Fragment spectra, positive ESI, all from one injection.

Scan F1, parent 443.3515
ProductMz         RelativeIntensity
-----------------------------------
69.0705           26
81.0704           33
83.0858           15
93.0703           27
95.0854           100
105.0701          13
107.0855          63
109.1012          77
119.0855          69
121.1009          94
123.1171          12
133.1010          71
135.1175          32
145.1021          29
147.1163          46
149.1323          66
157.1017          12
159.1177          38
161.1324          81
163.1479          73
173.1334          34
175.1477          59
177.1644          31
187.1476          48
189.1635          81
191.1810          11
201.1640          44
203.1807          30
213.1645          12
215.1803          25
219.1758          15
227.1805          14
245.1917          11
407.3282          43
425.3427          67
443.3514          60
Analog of 22-Hydoxy-2-hopen-1-one (CC(C)(O)C1CCC2(C)C1CCC1(C)C2CCC2C3(C)C(=O)C=CC(C)(C)C3CCC21C); mass difference +1.9793, +O -CH2. Ion C29H47O3+, neutral C29H46O3. The link is tentative. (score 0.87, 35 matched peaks). tR 444 s.
Peak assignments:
- 69.0705 = C5H9+
- 81.0704 = C6H9+
- 83.0858 = C6H11+
- 93.0703 = C7H9+
- 95.0854 = C7H11+
- 105.0701 = C8H9+
- 107.0855 = C8H11+
- 109.1012 = C8H13+
- 119.0855 = C9H11+
- 121.1009 = C9H13+
- 123.1171 = C9H15+
- 133.1010 = C10H13+
- 135.1175 = C10H15+
- 147.1163 = C11H15+
- 149.1323 = C11H17+
- 161.1324 = C12H17+
- 163.1479 = C12H19+
- 175.1477 = C13H19+
- 177.1644 = C13H21+
- 187.1476 = C14H19+
- 189.1635 = C14H21+
- 201.1640 = C15H21+
- 213.1645 = C16H21+
- 215.1803 = C16H23+
- 425.3427 = C29H45O2+ (loss of H2O)
- 443.3514 = C29H47O3+ precursor

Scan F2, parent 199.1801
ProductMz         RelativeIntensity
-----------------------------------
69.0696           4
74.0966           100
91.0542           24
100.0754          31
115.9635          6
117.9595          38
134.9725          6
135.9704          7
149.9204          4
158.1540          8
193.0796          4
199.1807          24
C11H23N2O+; most likely C11H22N2O as [M+H]+. No structure assigned. Class: Organic carbonic acids and derivatives. tR 469 s.
Candidates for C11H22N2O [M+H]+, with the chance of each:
- 3-cyclohexyl-1,1-diethylurea, CCN(CC)C(=O)NC1CCCCC1: 38%
- not listed: 62%
Peak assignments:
- 69.0696 = C5H9+
- 74.0966 = C4H12N+
- 91.0542 = C7H7+
- 100.0754 = C5H10NO+ (loss of C6H13N)
- 158.1540 = C9H20NO+ (loss of C2H3N)
- 199.1807 = C11H23N2O+ precursor

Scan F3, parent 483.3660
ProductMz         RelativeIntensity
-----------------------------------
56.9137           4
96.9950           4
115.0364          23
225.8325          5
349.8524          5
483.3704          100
No annotation. tR 464 s.

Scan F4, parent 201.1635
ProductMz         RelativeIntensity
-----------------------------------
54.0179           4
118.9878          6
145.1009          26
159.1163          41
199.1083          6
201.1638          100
The ion is C15H21+. tR 458 s.
Peak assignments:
- 145.1009 = C11H13+ (loss of C4H8)
- 159.1163 = C12H15+ (loss of C3H6)
- 201.1638 = C15H21+ precursor

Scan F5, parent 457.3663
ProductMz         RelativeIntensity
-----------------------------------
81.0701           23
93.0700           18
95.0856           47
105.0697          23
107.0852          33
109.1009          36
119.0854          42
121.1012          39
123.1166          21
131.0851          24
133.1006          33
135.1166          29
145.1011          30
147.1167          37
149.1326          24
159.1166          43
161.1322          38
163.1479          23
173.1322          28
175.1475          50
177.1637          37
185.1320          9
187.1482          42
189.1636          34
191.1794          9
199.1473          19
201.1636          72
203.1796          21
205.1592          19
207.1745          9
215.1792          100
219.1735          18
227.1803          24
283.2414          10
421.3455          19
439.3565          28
C30H49O3+; most likely C30H48O3 as [M+H]+. No structure assigned. tR 437 s.
Peak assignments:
- 81.0701 = C6H9+
- 93.0700 = C7H9+
- 95.0856 = C7H11+
- 105.0697 = C8H9+
- 107.0852 = C8H11+
- 109.1009 = C8H13+
- 119.0854 = C9H11+
- 121.1012 = C9H13+
- 123.1166 = C9H15+
- 131.0851 = C10H11+
- 133.1006 = C10H13+
- 135.1166 = C10H15+
- 145.1011 = C11H13+
- 147.1167 = C11H15+
- 149.1326 = C11H17+
- 159.1166 = C12H15+
- 161.1322 = C12H17+
- 163.1479 = C12H19+
- 173.1322 = C13H17+
- 175.1475 = C13H19+
- 177.1637 = C13H21+
- 185.1320 = C14H17+
- 187.1482 = C14H19+
- 189.1636 = C14H21+
- 191.1794 = C14H23+
- 199.1473 = C15H19+
- 201.1636 = C15H21+
- 203.1796 = C15H23+
- 205.1592 = C14H21O+
- 207.1745 = C14H23O+
- 215.1792 = C16H23+
- 219.1735 = C15H23O+
- 227.1803 = C17H23+
- 283.2414 = C21H31+
- 421.3455 = C30H45O+ (loss of 2 H2O)
- 439.3565 = C30H47O2+ (loss of H2O)

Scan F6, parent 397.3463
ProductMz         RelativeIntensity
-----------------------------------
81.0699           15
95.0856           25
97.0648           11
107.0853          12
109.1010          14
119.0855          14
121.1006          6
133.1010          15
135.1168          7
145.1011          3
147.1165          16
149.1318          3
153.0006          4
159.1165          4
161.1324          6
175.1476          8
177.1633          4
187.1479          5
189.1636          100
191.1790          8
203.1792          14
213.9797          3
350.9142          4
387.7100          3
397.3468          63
The ion is C28H45O+. tR 452 s.
Peak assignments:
- 81.0699 = C6H9+
- 95.0856 = C7H11+
- 97.0648 = C6H9O+
- 107.0853 = C8H11+
- 109.1010 = C8H13+
- 119.0855 = C9H11+
- 121.1006 = C9H13+
- 133.1010 = C10H13+
- 135.1168 = C10H15+
- 147.1165 = C11H15+
- 161.1324 = C12H17+
- 175.1476 = C13H19+
- 177.1633 = C13H21+
- 187.1479 = C14H19+
- 189.1636 = C14H21+
- 191.1790 = C14H23+
- 203.1792 = C15H23+
- 397.3468 = C28H45O+ precursor

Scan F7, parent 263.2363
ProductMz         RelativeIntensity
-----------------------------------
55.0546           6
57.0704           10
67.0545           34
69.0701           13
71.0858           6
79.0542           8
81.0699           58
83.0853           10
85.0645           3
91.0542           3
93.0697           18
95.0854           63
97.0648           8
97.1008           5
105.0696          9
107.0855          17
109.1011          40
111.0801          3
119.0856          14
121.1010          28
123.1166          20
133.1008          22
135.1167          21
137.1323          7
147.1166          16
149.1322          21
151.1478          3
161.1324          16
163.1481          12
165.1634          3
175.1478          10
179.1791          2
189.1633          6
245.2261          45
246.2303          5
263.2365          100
The ion is C18H31O+. Class: Fatty Acyls. tR 448 s.
Peak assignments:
- 55.0546 = C4H7+
- 57.0704 = C4H9+
- 67.0545 = C5H7+
- 69.0701 = C5H9+
- 71.0858 = C5H11+
- 79.0542 = C6H7+
- 81.0699 = C6H9+
- 83.0853 = C6H11+
- 85.0645 = C5H9O+
- 93.0697 = C7H9+
- 95.0854 = C7H11+
- 97.0648 = C6H9O+
- 97.1008 = C7H13+
- 105.0696 = C8H9+
- 107.0855 = C8H11+
- 109.1011 = C8H13+
- 111.0801 = C7H11O+
- 119.0856 = C9H11+
- 121.1010 = C9H13+
- 123.1166 = C9H15+
- 133.1008 = C10H13+
- 135.1167 = C10H15+
- 137.1323 = C10H17+
- 147.1166 = C11H15+
- 149.1322 = C11H17+
- 151.1478 = C11H19+
- 161.1324 = C12H17+
- 163.1481 = C12H19+
- 165.1634 = C12H21+ (loss of C6H10O)
- 175.1478 = C13H19+ (loss of C5H12O)
- 189.1633 = C14H21+ (loss of C4H10O)
- 245.2261 = C18H29+ (loss of H2O)
- 263.2365 = C18H31O+ precursor

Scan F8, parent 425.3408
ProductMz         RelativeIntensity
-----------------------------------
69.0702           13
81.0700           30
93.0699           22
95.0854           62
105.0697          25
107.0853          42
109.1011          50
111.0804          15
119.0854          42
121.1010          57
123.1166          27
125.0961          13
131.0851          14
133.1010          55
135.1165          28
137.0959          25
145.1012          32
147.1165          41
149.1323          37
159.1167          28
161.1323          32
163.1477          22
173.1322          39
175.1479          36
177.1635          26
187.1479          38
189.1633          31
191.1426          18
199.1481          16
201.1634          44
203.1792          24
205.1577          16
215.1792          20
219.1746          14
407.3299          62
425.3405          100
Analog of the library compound (CC(=CCCC(C)C1CCC2(C)C3=CCC4C(C)(C)C(=O)CCC4(C)C3CCC12C)C(=O)O); mass difference -30.0106, -CH2O. That gives C29H44O2 ([M+H]+). The link is tentative. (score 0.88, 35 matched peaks). tR 445 s.
Peak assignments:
- 69.0702 = C5H9+
- 81.0700 = C6H9+
- 93.0699 = C7H9+
- 95.0854 = C7H11+
- 105.0697 = C8H9+
- 107.0853 = C8H11+
- 109.1011 = C8H13+
- 111.0804 = C7H11O+
- 119.0854 = C9H11+
- 121.1010 = C9H13+
- 123.1166 = C9H15+
- 131.0851 = C10H11+
- 133.1010 = C10H13+
- 135.1165 = C10H15+
- 145.1012 = C11H13+
- 147.1165 = C11H15+
- 149.1323 = C11H17+
- 159.1167 = C12H15+
- 161.1323 = C12H17+
- 163.1477 = C12H19+
- 173.1322 = C13H17+
- 175.1479 = C13H19+
- 177.1635 = C13H21+
- 187.1479 = C14H19+
- 189.1633 = C14H21+
- 191.1426 = C13H19O+
- 199.1481 = C15H19+
- 201.1634 = C15H21+
- 203.1792 = C15H23+
- 205.1577 = C14H21O+
- 215.1792 = C16H23+
- 219.1746 = C15H23O+
- 407.3299 = C29H43O+ (loss of H2O)
- 425.3405 = C29H45O2+ precursor

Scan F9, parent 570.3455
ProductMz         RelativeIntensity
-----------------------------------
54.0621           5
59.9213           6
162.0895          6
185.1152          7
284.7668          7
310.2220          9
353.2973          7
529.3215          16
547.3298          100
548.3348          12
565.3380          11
Not annotated. tR 441 s.

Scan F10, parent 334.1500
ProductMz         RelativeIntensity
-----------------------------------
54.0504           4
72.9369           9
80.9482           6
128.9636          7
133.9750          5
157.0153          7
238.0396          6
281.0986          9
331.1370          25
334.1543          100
Not annotated. tR 451 s.

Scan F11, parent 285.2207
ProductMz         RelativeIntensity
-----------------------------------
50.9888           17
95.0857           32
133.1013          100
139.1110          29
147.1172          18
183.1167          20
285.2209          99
The ion is C20H29O+. Class: Prenol lipids. tR 440 s.
Peak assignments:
- 95.0857 = C7H11+
- 133.1013 = C10H13+
- 139.1110 = C9H15O+
- 147.1172 = C11H15+
- 183.1167 = C14H15+
- 285.2209 = C20H29O+ precursor

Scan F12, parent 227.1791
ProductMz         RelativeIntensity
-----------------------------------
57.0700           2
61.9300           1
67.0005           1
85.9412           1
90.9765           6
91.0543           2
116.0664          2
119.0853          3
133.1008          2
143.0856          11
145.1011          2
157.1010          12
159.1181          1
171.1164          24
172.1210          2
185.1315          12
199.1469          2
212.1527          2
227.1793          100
The ion is C17H23+. tR 438 s.
Peak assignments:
- 57.0700 = C4H9+
- 91.0543 = C7H7+
- 119.0853 = C9H11+
- 133.1008 = C10H13+ (loss of C7H10)
- 143.0856 = C11H11+ (loss of C6H12)
- 145.1011 = C11H13+ (loss of C6H10)
- 157.1010 = C12H13+ (loss of C5H10)
- 171.1164 = C13H15+ (loss of C4H8)
- 185.1315 = C14H17+ (loss of C3H6)
- 227.1793 = C17H23+ precursor

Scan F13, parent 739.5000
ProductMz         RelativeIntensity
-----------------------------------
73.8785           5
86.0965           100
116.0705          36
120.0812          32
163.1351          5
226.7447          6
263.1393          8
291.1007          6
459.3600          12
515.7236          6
C42H67N4O7+; most likely C42H66N4O7 as [M+H]+. No structure assigned. Class: Carboxylic acids and derivatives. tR 458 s.
Candidates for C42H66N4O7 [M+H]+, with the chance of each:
- CCCCCC=CCC=CCCCCCCCC(=O)NC(C(=O)NC(C(=O)NC(Cc1ccccc1)C(=O)N1CCCC1C(=O)O)C(C)CC)C(C)O (in silico): 18%
- not listed: 82%
Peak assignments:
- 86.0965 = C5H12N+
- 116.0705 = C5H10NO2+
- 120.0812 = C8H10N+
- 263.1393 = C14H19N2O3+
- 291.1007 = C19H15O3+

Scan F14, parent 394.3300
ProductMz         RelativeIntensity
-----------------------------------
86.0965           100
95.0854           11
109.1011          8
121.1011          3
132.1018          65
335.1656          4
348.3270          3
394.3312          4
FA 18:2 amide of leucine, C24H43NO3, [M+H]+ (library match). Class: N-acyl amide. tR 474 s.
Peak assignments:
- 86.0965 = C5H12N+
- 95.0854 = C7H11+
- 109.1011 = C8H13+
- 121.1011 = C9H13+
- 132.1018 = C6H14NO2+
- 348.3270 = C23H42NO+ (loss of CH2O2)
- 394.3312 = C24H44NO3+ precursor

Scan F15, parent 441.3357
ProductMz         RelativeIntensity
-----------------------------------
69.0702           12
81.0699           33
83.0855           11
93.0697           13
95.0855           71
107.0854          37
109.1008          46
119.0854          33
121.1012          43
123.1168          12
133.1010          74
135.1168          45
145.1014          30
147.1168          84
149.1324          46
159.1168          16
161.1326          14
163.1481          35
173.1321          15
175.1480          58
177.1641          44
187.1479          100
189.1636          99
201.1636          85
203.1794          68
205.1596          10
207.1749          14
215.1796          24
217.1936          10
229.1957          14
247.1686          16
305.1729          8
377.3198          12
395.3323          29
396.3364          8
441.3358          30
The ion is C29H45O3+. tR 460 s.
Peak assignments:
- 69.0702 = C5H9+
- 81.0699 = C6H9+
- 83.0855 = C6H11+
- 93.0697 = C7H9+
- 95.0855 = C7H11+
- 107.0854 = C8H11+
- 109.1008 = C8H13+
- 119.0854 = C9H11+
- 121.1012 = C9H13+
- 123.1168 = C9H15+
- 133.1010 = C10H13+
- 135.1168 = C10H15+
- 145.1014 = C11H13+
- 147.1168 = C11H15+
- 149.1324 = C11H17+
- 159.1168 = C12H15+
- 161.1326 = C12H17+
- 163.1481 = C12H19+
- 173.1321 = C13H17+
- 175.1480 = C13H19+
- 177.1641 = C13H21+
- 187.1479 = C14H19+
- 189.1636 = C14H21+
- 201.1636 = C15H21+
- 203.1794 = C15H23+
- 207.1749 = C14H23O+
- 215.1796 = C16H23+
- 229.1957 = C17H25+
- 247.1686 = C16H23O2+
- 377.3198 = C28H41+ (loss of CH2O2 + H2O)
- 395.3323 = C28H43O+ (loss of CH2O2)
- 441.3358 = C29H45O3+ precursor

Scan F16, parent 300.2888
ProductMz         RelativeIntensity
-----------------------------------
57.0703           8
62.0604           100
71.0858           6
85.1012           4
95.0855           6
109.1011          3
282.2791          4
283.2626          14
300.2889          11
Palmitoylethanolamide, C18H37NO2, [M+H]+, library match (level 2). SMILES C(O)CNC(=O)CCCCCCCCCCCCCCC In shorthand, NAE 16:0. The spectrum does not place double bonds or branches. tR 438 s.
Peak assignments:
- 57.0703 = C4H9+
- 62.0604 = C2H8NO+
- 71.0858 = C5H11+
- 85.1012 = C6H13+
- 95.0855 = C7H11+
- 109.1011 = C8H13+
- 282.2791 = C18H36NO+ (loss of H2O)
- 283.2626 = C18H35O2+ (loss of NH3)
- 300.2889 = C18H38NO2+ precursor

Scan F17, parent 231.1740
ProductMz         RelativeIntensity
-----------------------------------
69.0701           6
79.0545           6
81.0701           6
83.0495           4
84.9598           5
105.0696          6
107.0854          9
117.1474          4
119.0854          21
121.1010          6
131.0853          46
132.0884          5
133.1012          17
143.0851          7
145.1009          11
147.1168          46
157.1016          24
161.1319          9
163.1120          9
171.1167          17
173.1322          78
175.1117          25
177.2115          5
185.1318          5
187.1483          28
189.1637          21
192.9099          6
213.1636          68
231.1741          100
The ion is C16H23O+. tR 438 s.
Peak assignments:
- 69.0701 = C5H9+
- 79.0545 = C6H7+
- 81.0701 = C6H9+
- 83.0495 = C5H7O+
- 105.0696 = C8H9+
- 107.0854 = C8H11+
- 119.0854 = C9H11+
- 121.1010 = C9H13+
- 131.0853 = C10H11+
- 133.1012 = C10H13+ (loss of C6H10O)
- 143.0851 = C11H11+ (loss of C5H12O)
- 145.1009 = C11H13+ (loss of C5H10O)
- 147.1168 = C11H15+ (loss of C5H8O)
- 157.1016 = C12H13+ (loss of C4H10O)
- 161.1319 = C12H17+ (loss of C4H6O)
- 163.1120 = C11H15O+ (loss of C5H8)
- 171.1167 = C13H15+ (loss of C3H8O)
- 173.1322 = C13H17+ (loss of C3H6O)
- 175.1117 = C12H15O+ (loss of C4H8)
- 185.1318 = C14H17+ (loss of C2H6O)
- 187.1483 = C14H19+ (loss of C2H4O)
- 189.1637 = C14H21+ (loss of C2H2O)
- 213.1636 = C16H21+ (loss of H2O)
- 231.1741 = C16H23O+ precursor

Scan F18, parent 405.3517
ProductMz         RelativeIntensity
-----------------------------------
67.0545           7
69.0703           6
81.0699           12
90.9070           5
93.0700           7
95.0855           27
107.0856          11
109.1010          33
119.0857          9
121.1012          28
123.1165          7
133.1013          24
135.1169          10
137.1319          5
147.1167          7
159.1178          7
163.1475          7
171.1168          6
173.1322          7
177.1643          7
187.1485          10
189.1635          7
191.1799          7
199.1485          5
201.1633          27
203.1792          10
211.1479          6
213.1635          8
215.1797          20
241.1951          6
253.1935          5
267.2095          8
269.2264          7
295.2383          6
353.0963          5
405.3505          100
The ion is C30H45+. tR 458 s.
Peak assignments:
- 67.0545 = C5H7+
- 69.0703 = C5H9+
- 81.0699 = C6H9+
- 93.0700 = C7H9+
- 95.0855 = C7H11+
- 107.0856 = C8H11+
- 109.1010 = C8H13+
- 119.0857 = C9H11+
- 121.1012 = C9H13+
- 123.1165 = C9H15+
- 133.1013 = C10H13+
- 135.1169 = C10H15+
- 137.1319 = C10H17+
- 147.1167 = C11H15+
- 163.1475 = C12H19+
- 171.1168 = C13H15+
- 173.1322 = C13H17+
- 177.1643 = C13H21+
- 187.1485 = C14H19+
- 189.1635 = C14H21+
- 191.1799 = C14H23+
- 199.1485 = C15H19+
- 201.1633 = C15H21+
- 203.1792 = C15H23+
- 211.1479 = C16H19+
- 213.1635 = C16H21+
- 215.1797 = C16H23+
- 241.1951 = C18H25+
- 267.2095 = C20H27+
- 269.2264 = C20H29+
- 405.3505 = C30H45+ precursor

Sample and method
Source: Mus musculus
MS platform: Q Exactive
This injection: time: post stress; strain: C57BL/6N; treatment: MV; extract: methanol-water (1:1); latitude and longitude as deposited: 42.06 N, 87.67 W; method: C18 reverse phase, positive mode, Q Exactive; sleep: sleep deprivation; material: stool
Title: ONR Primary - Stool
